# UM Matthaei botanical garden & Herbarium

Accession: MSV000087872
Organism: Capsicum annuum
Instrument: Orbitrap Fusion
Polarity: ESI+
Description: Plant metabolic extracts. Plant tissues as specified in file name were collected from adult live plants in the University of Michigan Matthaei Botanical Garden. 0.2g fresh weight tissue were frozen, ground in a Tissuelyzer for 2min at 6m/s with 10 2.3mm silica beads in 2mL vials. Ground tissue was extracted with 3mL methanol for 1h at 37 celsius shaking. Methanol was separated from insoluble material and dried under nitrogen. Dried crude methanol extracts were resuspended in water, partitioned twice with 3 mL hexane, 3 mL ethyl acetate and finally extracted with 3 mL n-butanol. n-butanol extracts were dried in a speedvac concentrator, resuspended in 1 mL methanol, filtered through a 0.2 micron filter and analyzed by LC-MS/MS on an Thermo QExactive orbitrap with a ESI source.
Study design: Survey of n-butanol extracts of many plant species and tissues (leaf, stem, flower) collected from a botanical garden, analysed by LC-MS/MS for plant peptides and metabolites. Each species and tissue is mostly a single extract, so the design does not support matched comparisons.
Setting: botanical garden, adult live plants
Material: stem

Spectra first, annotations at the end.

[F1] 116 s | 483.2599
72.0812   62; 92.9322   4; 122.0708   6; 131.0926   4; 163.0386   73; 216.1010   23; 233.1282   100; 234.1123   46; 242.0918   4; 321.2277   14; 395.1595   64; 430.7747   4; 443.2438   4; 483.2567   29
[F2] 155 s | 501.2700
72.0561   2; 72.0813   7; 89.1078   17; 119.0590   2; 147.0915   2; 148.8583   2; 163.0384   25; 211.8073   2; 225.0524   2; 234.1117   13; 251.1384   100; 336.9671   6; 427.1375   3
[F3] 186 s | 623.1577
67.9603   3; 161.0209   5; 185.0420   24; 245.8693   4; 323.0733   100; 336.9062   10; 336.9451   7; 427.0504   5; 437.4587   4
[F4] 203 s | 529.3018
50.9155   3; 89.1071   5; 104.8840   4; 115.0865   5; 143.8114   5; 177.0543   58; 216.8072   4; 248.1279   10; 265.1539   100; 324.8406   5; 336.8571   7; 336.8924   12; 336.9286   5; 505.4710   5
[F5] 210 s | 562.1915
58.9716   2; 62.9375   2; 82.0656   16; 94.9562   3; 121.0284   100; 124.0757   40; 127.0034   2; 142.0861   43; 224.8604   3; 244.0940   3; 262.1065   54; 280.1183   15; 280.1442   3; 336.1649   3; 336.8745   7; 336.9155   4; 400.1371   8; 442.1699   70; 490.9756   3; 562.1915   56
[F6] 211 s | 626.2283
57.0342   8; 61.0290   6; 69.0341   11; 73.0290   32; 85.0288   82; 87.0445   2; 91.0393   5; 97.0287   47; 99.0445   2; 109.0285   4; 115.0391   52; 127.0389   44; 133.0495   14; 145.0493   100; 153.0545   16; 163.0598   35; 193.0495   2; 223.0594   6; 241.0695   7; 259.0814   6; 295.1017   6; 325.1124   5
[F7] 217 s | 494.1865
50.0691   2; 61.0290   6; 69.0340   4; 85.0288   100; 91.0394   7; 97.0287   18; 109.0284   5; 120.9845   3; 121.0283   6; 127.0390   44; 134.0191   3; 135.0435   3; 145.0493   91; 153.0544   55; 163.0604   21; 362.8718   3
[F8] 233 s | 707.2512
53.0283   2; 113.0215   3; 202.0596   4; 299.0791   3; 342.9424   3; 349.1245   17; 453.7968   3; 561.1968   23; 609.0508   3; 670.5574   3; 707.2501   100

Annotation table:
F1 (483.2599): The ion is C26H35N4O5+. Another ion of the same compound would help confirm this. Confidence 0.93.
F2 (501.2700): Peaks explained: 251.1384 C13H19N2O3+, 234.1117 C13H16NO3+, 163.0384 C9H7O3+, 89.1078 C4H13N2+, 72.0813 C4H10N+. The ion is C26H37N4O6+. Likely class: Cinnamic acids and derivatives. Confidence 0.97.
F3 (623.1577): The ion is C26H32NaO16+. Likely class: Organooxygen compounds.
F4 (529.3018): Assigned ions: 265.1539 C14H21N2O3+, 248.1279 C14H18NO3+, 177.0543 C10H9O3+, 115.0865 C5H11N2O+, 89.1071 C4H13N2+. The ion is C28H41N4O6+. Likely class: Cinnamic acids and derivatives. Confidence 0.99.
F5 (562.1915): Main product ions: 442.1699 C20H28NO10+, 121.0284 C7H5O2+. The ion is C27H32NO12+. Confidence 0.99.
F6 (626.2283): The ion is C25H40NO17+.
F7 (494.1865): Level 3: related to the [M+NH4]+ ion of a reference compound, C=CCc1ccc(OC2OC(COC3OC(CO)C(O)C(O)C3O)C(O)C(O)C2O)c(O)c1, with +O -CH2 (+1.9793 Da). 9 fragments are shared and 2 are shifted. Formula C20H28O13, [M+NH4]+. The link is tentative.
F8 (707.2512): Fragment formulas: 561.1968 C28H33O12+, 349.1245 C16H22NaO7+, 113.0215 C3H6NaO3+. C32H44NaO16+; most likely C32H44O16 as [M+Na]+. No structure assigned. Confidence 0.95.
